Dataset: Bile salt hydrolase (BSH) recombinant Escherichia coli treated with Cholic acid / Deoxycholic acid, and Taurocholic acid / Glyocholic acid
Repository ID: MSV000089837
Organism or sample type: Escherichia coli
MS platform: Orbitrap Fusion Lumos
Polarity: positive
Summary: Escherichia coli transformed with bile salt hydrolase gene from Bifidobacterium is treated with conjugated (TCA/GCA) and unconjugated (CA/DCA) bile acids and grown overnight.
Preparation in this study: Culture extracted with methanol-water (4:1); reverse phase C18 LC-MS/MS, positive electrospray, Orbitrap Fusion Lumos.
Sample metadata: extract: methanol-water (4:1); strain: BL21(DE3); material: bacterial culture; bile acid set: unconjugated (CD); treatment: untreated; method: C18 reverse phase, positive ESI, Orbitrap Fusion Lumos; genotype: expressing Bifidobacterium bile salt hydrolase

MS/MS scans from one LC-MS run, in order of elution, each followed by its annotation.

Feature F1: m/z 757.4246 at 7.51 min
peaks = [(86.0963, 5, "C5H12N+"), (120.0806, 3, "C8H10N+"), (127.0864, 7, "C6H11N2O+"), (133.0608, 2, "C4H9N2O3+"), (148.0671, 2), (148.0715, 2), (148.0758, 3), (148.0807, 4), (148.0854, 3), (148.0899, 2), (148.0940, 2), (155.0814, 6, "C7H11N2O2+"), (183.1490, 15, "C10H19N2O+"), (195.1492, 2, "C11H19N2O+"), (211.1439, 15, "C11H19N2O2+"), (217.1333, 4, "C13H17N2O+"), (223.1439, 3, "C12H19N2O2+"), (245.1284, 3, "C14H17N2O2+"), (246.1447, 7, "C10H20N3O4+"), (256.1446, 3, "C15H18N3O+"), (284.1390, 6, "C16H18N3O2+"), (302.1496, 5, "C16H20N3O3+"), (324.2280, 7, "C17H30N3O3+"), (358.2134, 2), (370.2129, 4, "C21H28N3O3+"), (371.2073, 3, "C20H27N4O3+"), (399.2025, 5), (439.2545, 2), (456.2816, 27, "C21H38N5O6+"), (484.2920, 4, "C26H38N5O4+"), (512.2870, 8, "C27H38N5O5+"), (597.3749, 4), (603.3503, 2), (625.3707, 19, "C33H49N6O6+"), (740.3975, 3, "C37H54N7O9+"), (757.4241, 100, "C37H57N8O9+ (precursor)")]
-> Ion C37H57N8O9+, likely [M+H]+ of C37H56N8O9; structure open. Likely class: Polypeptides.
Chance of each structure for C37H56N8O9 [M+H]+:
  CCC(C)C(NC(=O)C1CCCN1C(=O)C(Cc1ccccc1)NC(=O)C1CCCN1C(=O)CN)C(=O)NC(CC(C)C)C(=O)NC(CC(N)=O)C(=O)O, p=0.10
  none of these, p=0.90

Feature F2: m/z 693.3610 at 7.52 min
peaks = [(86.0963, 11, "C5H12N+"), (120.0807, 7, "C8H10N+"), (127.0865, 16, "C6H11N2O+"), (148.0648, 3), (148.0689, 3), (148.0731, 3), (148.0773, 4), (148.0817, 5), (148.0862, 3), (148.0902, 3), (148.0945, 2), (155.0814, 19, "C7H11N2O2+"), (183.1491, 53, "C10H19N2O+"), (211.1440, 31, "C11H19N2O2+"), (217.1335, 6, "C13H17N2O+"), (229.1543, 2), (245.1281, 4, "C14H17N2O2+"), (256.1444, 4, "C15H18N3O+"), (274.1547, 4), (284.1391, 8, "C16H18N3O2+"), (295.1656, 6), (302.1497, 5, "C16H20N3O3+"), (370.2122, 3), (371.2075, 4, "C20H27N4O3+"), (392.2179, 96, "C20H30N3O5+"), (399.2026, 6, "C21H27N4O4+"), (484.2916, 10, "C26H38N5O4+"), (512.2866, 26, "C27H38N5O5+"), (539.2864, 11, "C29H39N4O6+"), (579.3070, 2), (675.3492, 3), (693.3601, 100, "C36H49N6O8+ (precursor)")]
-> Ion C36H49N6O8+, likely [M+H]+ of C36H48N6O8; structure open. Likely class: Polypeptides.

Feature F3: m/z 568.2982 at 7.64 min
peaks = [(84.0443, 11, "C4H6NO+"), (86.0963, 2), (102.0549, 2), (110.0711, 2), (116.0705, 7, "C5H10NO2+"), (127.0865, 3), (167.0814, 2), (169.1335, 92, "C9H17N2O+"), (195.0763, 5, "C9H11N2O3+"), (197.1284, 36, "C10H17N2O2+"), (213.0868, 3), (231.1702, 6, "C11H23N2O3+"), (241.0818, 5, "C10H13N2O5+"), (255.0974, 4), (292.1288, 3), (328.2229, 100, "C16H30N3O4+"), (338.1345, 37, "C15H20N3O6+"), (409.2081, 46, "C19H29N4O6+"), (437.2030, 64, "C20H29N4O7+"), (550.2872, 7, "C26H40N5O8+"), (568.2977, 9, "C26H42N5O9+ (precursor)")]
-> Ion C26H42N5O9+, likely [M+H]+ of C26H41N5O9; structure open. Likely class: Polypeptides.
Chance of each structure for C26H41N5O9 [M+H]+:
  CC(C)CC(NC(=O)C(NC(=O)C1CCCN1C(=O)C(CCC(=O)O)NC(=O)C1CCC(=O)N1)C(C)C)C(=O)O (in silico), p=0.08
  CCC(C)C(NC(=O)C(NC(=O)C1CCCN1C(=O)C(CCC(=O)O)NC(=O)C1CCC(=O)N1)C(C)C)C(=O)O (in silico), p=0.03
  none of these, p=0.89

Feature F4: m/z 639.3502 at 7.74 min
peaks = [(84.0807, 3, "C5H10N+"), (105.0697, 4, "C8H9+"), (111.0916, 1), (117.0571, 1), (132.0806, 46, "C9H10N+"), (139.0864, 2, "C7H11N2O+"), (167.0813, 5, "C8H11N2O2+"), (201.1384, 38, "C13H17N2+"), (229.1333, 20, "C14H17N2O+"), (229.1544, 7, "C11H21N2O3+"), (241.1544, 1), (257.1281, 33, "C15H17N2O2+"), (298.1758, 3, "C14H24N3O4+"), (314.1495, 1), (349.2231, 2, "C18H29N4O3+"), (354.1809, 2), (395.2286, 15, "C19H31N4O5+"), (411.2023, 9, "C22H27N4O4+"), (542.2968, 3, "C28H40N5O6+"), (621.3390, 2, "C33H45N6O6+"), (639.3491, 100, "C33H47N6O7+ (precursor)")]
-> Ion C33H47N6O7+, likely [M+H]+ of C33H46N6O7; structure open.

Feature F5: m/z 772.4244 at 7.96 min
peaks = [(120.0806, 4, "C8H10N+"), (148.0670, 3), (148.0713, 3), (148.0755, 4), (148.0801, 5), (148.0846, 5), (148.0889, 4), (148.0932, 3), (148.0974, 2), (183.1488, 8, "C10H19N2O+"), (197.1282, 3, "C10H17N2O2+"), (199.1075, 11, "C9H15N2O3+"), (211.1439, 5, "C11H19N2O2+"), (217.1333, 18, "C13H17N2O+"), (227.1023, 27, "C10H15N2O4+"), (243.1336, 7, "C11H19N2O4+"), (245.1131, 4, "C10H17N2O5+"), (245.1280, 8, "C14H17N2O2+"), (261.1440, 5, "C11H21N2O5+"), (268.1651, 5, "C13H22N3O3+"), (324.2277, 3), (340.1862, 3, "C16H26N3O5+"), (358.1970, 80), (387.2383, 4), (415.2343, 5, "C22H31N4O4+"), (471.2247, 2), (471.2810, 12, "C22H39N4O7+"), (484.2917, 2), (505.2659, 4, "C25H37N4O7+"), (591.6014, 2), (602.3184, 71, "C30H44N5O8+"), (625.3710, 8), (641.3290, 4, "C32H45N6O8+"), (673.3554, 3), (754.4131, 3, "C38H56N7O9+"), (772.4237, 100, "C38H58N7O10+ (precursor)")]
-> Ion C38H58N7O10+, likely [M+H]+ of C38H57N7O10; structure open. Likely class: Carboxylic acids and derivatives.
